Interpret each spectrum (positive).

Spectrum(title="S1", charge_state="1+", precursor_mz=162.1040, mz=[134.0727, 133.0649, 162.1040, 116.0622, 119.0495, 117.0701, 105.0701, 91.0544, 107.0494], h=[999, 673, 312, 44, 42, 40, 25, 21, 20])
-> Not annotated. It comes off at 9.4 min.

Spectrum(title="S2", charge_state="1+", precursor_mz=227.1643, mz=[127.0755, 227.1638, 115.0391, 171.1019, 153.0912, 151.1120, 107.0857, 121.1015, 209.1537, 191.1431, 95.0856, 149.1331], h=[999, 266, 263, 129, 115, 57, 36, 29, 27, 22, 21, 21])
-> Composition C13H23O3+; not identified further. It comes off at 9.4 min.
Annotated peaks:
  227.1638 C13H23O3+ precursor
  171.1019 C9H15O3+ (loss of C4H8)
  153.0912 C9H13O2+ (loss of C4H10O)
  151.1120 C10H15O+ (loss of C3H8O2)
  127.0755 C7H11O2+
  115.0391 C5H7O3+

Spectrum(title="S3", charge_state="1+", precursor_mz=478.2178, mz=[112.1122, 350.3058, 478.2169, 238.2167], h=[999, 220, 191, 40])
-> No annotation. It comes off at 9.5 min.

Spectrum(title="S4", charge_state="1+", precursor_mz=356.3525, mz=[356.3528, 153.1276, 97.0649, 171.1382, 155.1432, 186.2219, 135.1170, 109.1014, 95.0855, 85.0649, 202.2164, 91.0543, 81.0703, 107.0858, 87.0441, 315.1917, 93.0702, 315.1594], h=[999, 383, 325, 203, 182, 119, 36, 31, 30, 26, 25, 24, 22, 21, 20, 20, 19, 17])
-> Composition C22H46NO2+; not identified further. It comes off at 9.5 min.
Annotated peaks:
  356.3528 C22H46NO2+ precursor
  202.2164 C12H28NO+
  186.2219 C12H28N+
  171.1382 C10H19O2+
  155.1432 C10H19O+
  153.1276 C10H17O+
  135.1170 C10H15+
  109.1014 C8H13+
  107.0858 C8H11+
  97.0649 C6H9O+
  95.0855 C7H11+
  93.0702 C7H9+
  91.0543 C7H7+
  87.0441 C4H7O2+
  85.0649 C5H9O+
  81.0703 C6H9+

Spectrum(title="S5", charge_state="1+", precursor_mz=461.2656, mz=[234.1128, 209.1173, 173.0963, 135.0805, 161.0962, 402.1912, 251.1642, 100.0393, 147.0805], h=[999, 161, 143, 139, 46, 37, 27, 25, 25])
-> Likely formula C25H33NO6 ([M+NH4]+, ion C25H37N2O6+). It comes off at 9.5 min.
Candidates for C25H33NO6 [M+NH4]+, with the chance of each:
  CC(C)OCC(O)COc1ccc(C(C)(C)c2ccc(OCC3CNC(=O)O3)cc2)cc1 (in silico) (0.20)
  none of these (0.80)
Annotated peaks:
  234.1128 C13H16NO3+
  209.1173 C12H17O3+
  173.0963 C12H13O+
  161.0962 C11H13O+
  135.0805 C9H11O+

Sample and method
Source given for the study: environmental samples
Mass spectrometer: Q Exactive
Run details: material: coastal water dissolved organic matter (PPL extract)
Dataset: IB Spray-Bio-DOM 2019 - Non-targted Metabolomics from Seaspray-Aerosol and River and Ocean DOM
